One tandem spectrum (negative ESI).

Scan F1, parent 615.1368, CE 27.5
strong (>30%): 61.9884 255.0301 283.0252 284.0322 285.0407 [C15H9O6-]
medium (5-30%): 165.0197 [C8H5O4-] 180.0427 195.0665 [C10H11O4-] 225.0768 [C11H13O5-] 256.0366
The ion is C29H27O15-. Likely class: Flavonoids. (p = 1.00).

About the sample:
Species named by the depositors: Platycodon grandiflorus
MS platform: Q Exactive
Project: Reference metabolome of Platycodon grandiflorus, several tissues, redundant spectra removed
